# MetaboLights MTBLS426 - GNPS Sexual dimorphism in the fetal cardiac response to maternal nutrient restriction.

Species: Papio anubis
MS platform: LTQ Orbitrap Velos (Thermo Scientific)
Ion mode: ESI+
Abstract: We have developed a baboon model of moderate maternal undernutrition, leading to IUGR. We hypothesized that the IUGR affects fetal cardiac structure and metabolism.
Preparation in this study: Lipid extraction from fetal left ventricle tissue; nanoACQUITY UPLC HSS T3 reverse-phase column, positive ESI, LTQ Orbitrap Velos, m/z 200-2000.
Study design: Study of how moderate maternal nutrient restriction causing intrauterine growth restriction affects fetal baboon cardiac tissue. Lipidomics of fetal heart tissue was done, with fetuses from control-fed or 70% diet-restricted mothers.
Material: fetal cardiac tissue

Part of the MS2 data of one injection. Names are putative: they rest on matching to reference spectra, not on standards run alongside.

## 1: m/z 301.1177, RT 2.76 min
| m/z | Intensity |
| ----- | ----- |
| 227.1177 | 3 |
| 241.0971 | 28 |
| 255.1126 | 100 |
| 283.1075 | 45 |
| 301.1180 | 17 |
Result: Ion C16H17N2O4+, likely [M+H]+ of C16H16N2O4; structure open. Confidence 0.86.
Chance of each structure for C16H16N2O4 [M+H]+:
- C=CC1=C(C)C(=CC2=C(C)C(=CCC(=O)O)C(=O)N2)NC1=O (in silico) 0.05
- C=CC1=C(C)C(=O)NC1=CC1=C(C)C(=CCC(=O)O)C(=O)N1 (in silico) 0.05
- not listed 0.90
Peak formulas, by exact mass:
- 241.0971 C14H13N2O2+ loss of C2H4O2
- 255.1126 C15H15N2O2+ loss of CH2O2
- 283.1075 C16H15N2O3+ loss of H2O
- 301.1180 precursor

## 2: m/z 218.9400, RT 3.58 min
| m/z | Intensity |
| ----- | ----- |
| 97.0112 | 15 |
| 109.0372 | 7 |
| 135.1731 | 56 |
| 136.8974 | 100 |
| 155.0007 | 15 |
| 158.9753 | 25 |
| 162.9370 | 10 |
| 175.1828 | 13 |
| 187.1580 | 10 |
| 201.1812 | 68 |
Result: Unassigned.

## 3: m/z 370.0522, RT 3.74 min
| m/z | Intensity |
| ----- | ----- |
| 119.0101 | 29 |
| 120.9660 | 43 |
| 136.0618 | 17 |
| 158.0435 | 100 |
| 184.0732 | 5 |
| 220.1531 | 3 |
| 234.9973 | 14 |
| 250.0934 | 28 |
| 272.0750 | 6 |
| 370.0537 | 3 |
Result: C10H14N5O7P, seen as [M+Na]+. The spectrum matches adenosine 5'-monophosphate, C1(O)C(COP(=O)(O)O)OC(n2cnc3c(N)ncnc32)C1O (MSI level 2). Class: Nucleosides, nucleotides, and analogues > Purine nucleotides.
Peak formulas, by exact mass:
- 119.0101 C5H4NaO2+
- 136.0618 C5H6N5+ protonated adenine
- 158.0435 C5H5N5Na+
- 370.0537 precursor

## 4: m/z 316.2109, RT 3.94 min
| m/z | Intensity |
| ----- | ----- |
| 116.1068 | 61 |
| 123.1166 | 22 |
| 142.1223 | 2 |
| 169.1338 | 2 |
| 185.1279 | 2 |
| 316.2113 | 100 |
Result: Ion C16H30NO5+, likely [M+H]+ of C16H29NO5; structure open. Confidence 0.98.
Chance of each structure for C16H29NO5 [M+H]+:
- CCCON1C(C)(C)CC(OC(=O)CCC(=O)O)CC1(C)C 0.07
- COCCN1C(C)(C)CC(OC(=O)CCC(=O)O)CC1(C)C (in silico) 0.06
- not listed 0.87
Peak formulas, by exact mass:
- 116.1068 C6H14NO+
- 123.1166 C9H15+ loss of C7H15NO5
- 316.2113 precursor

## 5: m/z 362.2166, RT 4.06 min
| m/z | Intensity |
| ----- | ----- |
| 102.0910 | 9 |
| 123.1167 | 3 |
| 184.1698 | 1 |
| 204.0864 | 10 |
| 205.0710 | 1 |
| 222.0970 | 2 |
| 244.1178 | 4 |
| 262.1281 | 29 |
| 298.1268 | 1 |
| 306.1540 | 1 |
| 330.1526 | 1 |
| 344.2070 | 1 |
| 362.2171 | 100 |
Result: C17H32NO7+ fits the precursor and fragments; [M+H]+ of C17H31NO7. Structure not assigned.
Peak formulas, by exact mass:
- 102.0910 C5H12NO+
- 123.1167 C9H15+
- 184.1698 C11H22NO+ loss of C6H10O6
- 204.0864 C8H14NO5+ loss of C9H18O2
- 222.0970 C8H16NO6+ loss of C9H16O
- 244.1178 C11H18NO5+ loss of C6H14O2
- 262.1281 C11H20NO6+ loss of C6H12O
- 362.2171 precursor

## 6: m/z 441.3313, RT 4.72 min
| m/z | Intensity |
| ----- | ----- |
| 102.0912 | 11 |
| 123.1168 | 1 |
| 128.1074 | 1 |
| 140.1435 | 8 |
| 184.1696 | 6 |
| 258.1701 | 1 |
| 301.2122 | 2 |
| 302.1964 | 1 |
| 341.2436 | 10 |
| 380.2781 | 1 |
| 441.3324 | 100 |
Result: Ion C24H45N2O5+, likely [M+H]+ of C24H44N2O5; structure open. Likely class: Piperidines. Confidence 0.98.
Chance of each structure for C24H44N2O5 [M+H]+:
- CC1(C)CC(OC(=O)CCC(=O)OC2CC(C)(C)N(CCO)C(C)(C)C2)CC(C)(C)N1 (in silico) 0.12
- not listed 0.88
Peak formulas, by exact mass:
- 102.0912 C5H12NO+
- 123.1168 C9H15+
- 128.1074 C7H14NO+
- 140.1435 C9H18N+
- 184.1696 C11H22NO+
- 258.1701 C13H24NO4+ loss of C11H21NO
- 301.2122 C15H29N2O4+ loss of C9H16O
- 302.1964 C15H28NO5+ loss of C9H17N
- 341.2436 C18H33N2O4+ loss of C6H12O
- 380.2781 C22H38NO4+ loss of C2H7NO
- 441.3324 precursor

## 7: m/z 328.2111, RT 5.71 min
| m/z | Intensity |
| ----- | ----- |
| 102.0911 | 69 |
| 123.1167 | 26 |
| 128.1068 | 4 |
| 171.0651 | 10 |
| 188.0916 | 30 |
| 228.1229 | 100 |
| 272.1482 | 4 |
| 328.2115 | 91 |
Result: Precursor ion composition C17H30NO5+; no structure assigned.
Peak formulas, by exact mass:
- 102.0911 C5H12NO+
- 123.1167 C9H15+
- 128.1068 C7H14NO+
- 171.0651 C8H11O4+ loss of C9H19NO
- 188.0916 C8H14NO4+ loss of C9H16O
- 228.1229 C11H18NO4+ loss of C6H12O
- 328.2115 precursor

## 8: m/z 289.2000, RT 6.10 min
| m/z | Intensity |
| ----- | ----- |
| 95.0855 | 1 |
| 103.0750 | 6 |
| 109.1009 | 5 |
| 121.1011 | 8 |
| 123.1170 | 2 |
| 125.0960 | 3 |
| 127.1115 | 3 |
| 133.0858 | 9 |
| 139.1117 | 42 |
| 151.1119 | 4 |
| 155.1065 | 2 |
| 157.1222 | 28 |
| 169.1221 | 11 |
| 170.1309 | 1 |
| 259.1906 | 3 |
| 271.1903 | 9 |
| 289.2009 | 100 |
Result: Composition C15H29O5+; not identified further. Confidence 0.98.
Peak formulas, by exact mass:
- 103.0750 C5H11O2+ loss of C10H18O3
- 109.1009 C8H13+ loss of C7H16O5
- 121.1011 C9H13+ loss of C6H16O5
- 125.0960 C8H13O+ loss of C7H16O4
- 127.1115 C8H15O+ loss of C7H14O4
- 133.0858 C6H13O3+ loss of C9H16O2
- 139.1117 C9H15O+ loss of C6H14O4
- 151.1119 C10H15O+ loss of C5H14O4
- 155.1065 C9H15O2+ loss of C6H14O3
- 157.1222 C9H17O2+ loss of C6H12O3
- 169.1221 C10H17O2+ loss of C5H12O3
- 259.1906 C14H27O4+ loss of CH2O
- 271.1903 C15H27O4+ loss of H2O
- 289.2009 precursor

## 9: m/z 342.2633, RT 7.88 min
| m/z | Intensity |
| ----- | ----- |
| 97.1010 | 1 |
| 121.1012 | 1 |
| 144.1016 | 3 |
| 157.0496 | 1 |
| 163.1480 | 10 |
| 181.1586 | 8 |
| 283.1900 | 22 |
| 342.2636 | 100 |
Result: Composition C19H36NO4+; not identified further. Likely class: Fatty Acyls. Confidence 1.00.
Peak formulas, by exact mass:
- 121.1012 C9H13+
- 144.1016 C7H14NO2+ loss of C12H22O2
- 157.0496 C7H9O4+ loss of C12H27N
- 163.1480 C12H19+ loss of C7H17NO4
- 181.1586 C12H21O+ loss of C7H15NO3
- 283.1900 C16H27O4+ loss of C3H9N
- 342.2636 precursor

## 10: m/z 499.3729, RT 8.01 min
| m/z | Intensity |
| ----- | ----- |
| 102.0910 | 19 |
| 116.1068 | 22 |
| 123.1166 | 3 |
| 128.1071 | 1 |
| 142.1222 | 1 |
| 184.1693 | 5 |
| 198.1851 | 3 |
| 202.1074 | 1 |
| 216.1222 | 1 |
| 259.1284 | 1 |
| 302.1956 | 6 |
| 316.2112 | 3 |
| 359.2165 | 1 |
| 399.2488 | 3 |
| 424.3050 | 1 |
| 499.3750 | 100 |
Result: Ion C27H51N2O6+, likely [M+H]+ of C27H50N2O6; structure open. Confidence 0.95.
Peak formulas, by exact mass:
- 102.0910 C5H12NO+
- 116.1068 C6H14NO+
- 123.1166 C9H15+
- 142.1222 C8H16NO+
- 184.1693 C11H22NO+
- 198.1851 C12H24NO+
- 259.1284 C11H19N2O5+
- 302.1956 C15H28NO5+ loss of C12H23NO
- 316.2112 C16H30NO5+ loss of C11H21NO
- 359.2165 C17H31N2O6+ loss of C10H20
- 399.2488 C20H35N2O6+ loss of C7H16
- 424.3050 C24H42NO5+ loss of C3H9NO
- 499.3750 precursor

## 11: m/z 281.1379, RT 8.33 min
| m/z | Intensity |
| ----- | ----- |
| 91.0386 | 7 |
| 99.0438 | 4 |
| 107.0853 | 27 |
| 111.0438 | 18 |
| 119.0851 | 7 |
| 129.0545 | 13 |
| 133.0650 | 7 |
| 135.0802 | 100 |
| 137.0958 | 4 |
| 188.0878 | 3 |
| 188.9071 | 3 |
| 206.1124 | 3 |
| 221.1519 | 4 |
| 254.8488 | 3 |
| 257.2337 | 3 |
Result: Composition C15H21O5+; not identified further. Confidence 0.99.
Chance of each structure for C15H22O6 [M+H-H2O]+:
- Cc1ccc(C2OC(CO)C(O)C(C(O)CO)O2)cc1C 0.10
- Cc1ccc(C2OCC(O)C(C(O)C(O)CO)O2)cc1C 0.05
- not listed 0.85
Peak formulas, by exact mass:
- 91.0386 C3H7O3+ loss of C12H14O2
- 99.0438 C5H7O2+ loss of C10H14O3
- 107.0853 C8H11+ loss of C7H10O5
- 111.0438 C6H7O2+ loss of C9H14O3
- 119.0851 C9H11+ loss of C6H10O5
- 129.0545 C6H9O3+ loss of C9H12O2
- 133.0650 C9H9O+ loss of C6H12O4
- 135.0802 C9H11O+ loss of C6H10O4
- 137.0958 C9H13O+ loss of C6H8O4

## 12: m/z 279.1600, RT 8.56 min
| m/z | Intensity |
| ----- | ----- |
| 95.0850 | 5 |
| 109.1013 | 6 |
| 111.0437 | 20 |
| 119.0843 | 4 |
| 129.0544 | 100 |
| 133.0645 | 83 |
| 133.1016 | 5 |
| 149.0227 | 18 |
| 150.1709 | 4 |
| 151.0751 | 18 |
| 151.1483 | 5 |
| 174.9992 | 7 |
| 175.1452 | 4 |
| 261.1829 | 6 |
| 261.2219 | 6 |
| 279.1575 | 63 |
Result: Ion C16H23O4+, likely [M+H]+ of C16H22O4; structure open. Confidence 0.94.
Chance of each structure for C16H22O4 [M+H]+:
- Dibutyl phthalate, CCCCOC(=O)c1ccccc1C(=O)OCCCC 0.23
- Diisobutyl phthalate, CC(C)COC(=O)c1ccccc1C(=O)OCC(C)C 0.06
- not listed 0.71
Peak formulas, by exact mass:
- 95.0850 C7H11+ loss of C9H12O4
- 109.1013 C8H13+ loss of C8H10O4
- 111.0437 C6H7O2+ loss of C10H16O2
- 129.0544 C6H9O3+ loss of C10H14O
- 133.0645 C9H9O+ loss of C7H14O3
- 133.1016 C10H13+ loss of C6H10O4
- 149.0227 C8H5O3+ loss of C8H18O
- 151.0751 C9H11O2+ loss of C7H12O2
- 151.1483 C11H19+ loss of C5H4O4
- 279.1575 precursor

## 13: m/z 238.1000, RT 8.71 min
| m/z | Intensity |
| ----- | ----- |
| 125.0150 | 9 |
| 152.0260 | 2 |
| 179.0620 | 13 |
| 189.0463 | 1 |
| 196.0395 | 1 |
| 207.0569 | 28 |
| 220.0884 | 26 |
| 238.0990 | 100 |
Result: [M+H]+ of Ketamine (C13H16ClNO); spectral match. CNC1(c2ccccc2Cl)CCCCC1=O. (Benzene and substituted derivatives).
Peak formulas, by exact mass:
- 125.0150 C7H6Cl+ chlorobenzyl
- 152.0260 C8H7ClN+ loss of C5H10O
- 179.0620 C11H12Cl+ loss of C2H5NO
- 189.0463 C12H10Cl+ loss of CH7NO
- 207.0569 C12H12ClO+ loss of CH5N
- 220.0884 C13H15ClN+ loss of H2O
- 238.0990 precursor

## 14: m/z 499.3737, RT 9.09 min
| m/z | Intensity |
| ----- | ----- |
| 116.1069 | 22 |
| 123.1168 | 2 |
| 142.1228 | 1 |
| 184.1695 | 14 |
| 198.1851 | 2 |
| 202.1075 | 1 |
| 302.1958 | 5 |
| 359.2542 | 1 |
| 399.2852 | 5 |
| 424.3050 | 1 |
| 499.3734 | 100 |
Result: Ion C27H51N2O6+, likely [M+H]+ of C27H50N2O6; structure open. Confidence 0.94.
Peak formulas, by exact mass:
- 116.1069 C6H14NO+
- 123.1168 C9H15+
- 142.1228 C8H16NO+
- 184.1695 C11H22NO+
- 198.1851 C12H24NO+
- 302.1958 C15H28NO5+ loss of C12H23NO
- 359.2542 C18H35N2O5+ loss of C9H16O
- 399.2852 C21H39N2O5+ loss of C6H12O
- 424.3050 C24H42NO5+ loss of C3H9NO
- 499.3734 precursor

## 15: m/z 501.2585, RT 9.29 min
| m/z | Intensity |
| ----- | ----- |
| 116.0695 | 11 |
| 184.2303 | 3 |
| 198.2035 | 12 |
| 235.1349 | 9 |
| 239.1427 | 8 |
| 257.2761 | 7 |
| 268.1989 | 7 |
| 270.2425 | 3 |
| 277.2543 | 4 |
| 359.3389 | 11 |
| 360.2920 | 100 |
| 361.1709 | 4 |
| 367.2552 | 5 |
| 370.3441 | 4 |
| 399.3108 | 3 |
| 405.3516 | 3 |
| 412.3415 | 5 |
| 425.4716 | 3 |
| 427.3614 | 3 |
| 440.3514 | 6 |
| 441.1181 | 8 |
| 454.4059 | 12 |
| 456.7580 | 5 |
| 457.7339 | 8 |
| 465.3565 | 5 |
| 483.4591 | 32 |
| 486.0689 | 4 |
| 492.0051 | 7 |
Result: No confident match or formula.

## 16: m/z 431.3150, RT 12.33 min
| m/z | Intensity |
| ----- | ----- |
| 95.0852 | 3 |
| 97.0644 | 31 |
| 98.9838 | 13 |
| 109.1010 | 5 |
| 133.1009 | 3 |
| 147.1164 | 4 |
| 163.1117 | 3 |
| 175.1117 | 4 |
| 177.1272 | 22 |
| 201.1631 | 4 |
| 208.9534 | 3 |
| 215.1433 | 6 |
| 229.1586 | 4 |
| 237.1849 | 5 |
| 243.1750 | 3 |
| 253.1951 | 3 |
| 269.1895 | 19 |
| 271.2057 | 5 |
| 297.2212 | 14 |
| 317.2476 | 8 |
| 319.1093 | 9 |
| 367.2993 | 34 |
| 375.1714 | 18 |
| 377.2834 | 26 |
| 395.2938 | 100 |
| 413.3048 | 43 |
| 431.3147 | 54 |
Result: [M+H]+ of C27H42O4; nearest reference CC(CCCC(C)C1CCC2C3C(O)CC4=CC(=O)CCC4(C)C3CCC12C)C(=O)O, or a close isomer. (Lipids and lipid-like molecules / Steroids and steroid derivatives).
Peak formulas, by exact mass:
- 95.0852 C7H11+
- 97.0644 C6H9O+
- 109.1010 C8H13+
- 133.1009 C10H13+
- 147.1164 C11H15+
- 163.1117 C11H15O+
- 175.1117 C12H15O+
- 177.1272 C12H17O+
- 201.1631 C15H21+
- 215.1433 C15H19O+
- 229.1586 C16H21O+
- 237.1849 C15H25O2+ loss of C12H18O2
- 243.1750 C17H23O+ loss of C10H20O3
- 253.1951 C19H25+ loss of C8H18O4
- 269.1895 C19H25O+ loss of C8H18O3
- 271.2057 C19H27O+ loss of C8H16O3
- 297.2212 C21H29O+ loss of C6H14O3
- 317.2476 C21H33O2+ loss of C6H10O2
- 367.2993 C26H39O+ loss of CH2O2 + H2O
- 377.2834 C27H37O+ loss of 3 H2O
- 395.2938 C27H39O2+ loss of 2 H2O
- 413.3048 C27H41O3+ loss of H2O
- 431.3147 precursor

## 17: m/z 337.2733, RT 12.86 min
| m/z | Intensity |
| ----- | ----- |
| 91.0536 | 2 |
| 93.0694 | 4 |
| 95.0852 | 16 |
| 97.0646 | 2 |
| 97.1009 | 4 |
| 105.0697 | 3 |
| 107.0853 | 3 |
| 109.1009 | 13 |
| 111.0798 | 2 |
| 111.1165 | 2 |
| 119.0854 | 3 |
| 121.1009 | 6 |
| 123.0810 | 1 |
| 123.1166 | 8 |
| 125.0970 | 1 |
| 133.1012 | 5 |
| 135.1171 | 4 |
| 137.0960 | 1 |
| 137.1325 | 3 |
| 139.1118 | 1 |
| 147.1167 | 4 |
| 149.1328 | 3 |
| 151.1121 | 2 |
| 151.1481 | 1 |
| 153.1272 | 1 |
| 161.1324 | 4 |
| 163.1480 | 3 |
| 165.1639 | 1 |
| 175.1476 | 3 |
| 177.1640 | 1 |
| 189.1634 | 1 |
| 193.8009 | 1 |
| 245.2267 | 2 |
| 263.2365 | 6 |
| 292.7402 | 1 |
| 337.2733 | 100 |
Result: Composition C21H37O3+; not identified further. Confidence 1.00.
Peak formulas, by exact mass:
- 91.0536 C7H7+
- 93.0694 C7H9+
- 95.0852 C7H11+
- 97.0646 C6H9O+
- 97.1009 C7H13+
- 105.0697 C8H9+
- 107.0853 C8H11+
- 109.1009 C8H13+
- 111.0798 C7H11O+
- 111.1165 C8H15+
- 119.0854 C9H11+
- 121.1009 C9H13+
- 123.0810 C8H11O+
- 123.1166 C9H15+
- 133.1012 C10H13+
- 135.1171 C10H15+
- 137.0960 C9H13O+
- 137.1325 C10H17+
- 139.1118 C9H15O+ loss of C12H22O2
- 147.1167 C11H15+ loss of C10H22O3
- 149.1328 C11H17+ loss of C10H20O3
- 151.1121 C10H15O+ loss of C11H22O2
- 151.1481 C11H19+ loss of C10H18O3
- 153.1272 C10H17O+ loss of C11H20O2
- 161.1324 C12H17+ loss of C9H20O3
- 163.1480 C12H19+ loss of C9H18O3
- 165.1639 C12H21+ loss of C9H16O3
- 175.1476 C13H19+ loss of C8H18O3
- 177.1640 C13H21+ loss of C8H16O3
- 189.1634 C14H21+ loss of C7H16O3
- 245.2267 C18H29+ loss of C3H8O3
- 263.2365 C18H31O+ loss of C3H6O2
- 337.2733 precursor

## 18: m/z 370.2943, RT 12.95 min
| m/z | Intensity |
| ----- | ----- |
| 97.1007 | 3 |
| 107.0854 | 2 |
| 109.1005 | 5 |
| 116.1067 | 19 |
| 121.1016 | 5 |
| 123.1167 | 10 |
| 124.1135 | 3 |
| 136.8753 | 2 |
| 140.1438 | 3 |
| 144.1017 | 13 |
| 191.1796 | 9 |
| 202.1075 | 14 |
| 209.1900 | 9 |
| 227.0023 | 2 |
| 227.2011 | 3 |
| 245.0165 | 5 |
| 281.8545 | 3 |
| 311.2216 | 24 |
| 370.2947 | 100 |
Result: Composition C21H40NO4+; not identified further. Likely class: Fatty Acyls. Confidence 1.00.
Peak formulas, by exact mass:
- 97.1007 C7H13+
- 107.0854 C8H11+
- 109.1005 C8H13+
- 116.1067 C6H14NO+
- 121.1016 C9H13+
- 123.1167 C9H15+
- 140.1438 C9H18N+
- 144.1017 C7H14NO2+
- 191.1796 C14H23+ loss of C7H17NO4
- 202.1075 C9H16NO4+ loss of C12H24
- 209.1900 C14H25O+ loss of C7H15NO3
- 227.2011 C14H27O2+ loss of C7H13NO2
- 311.2216 C18H31O4+ loss of C3H9N
- 370.2947 precursor
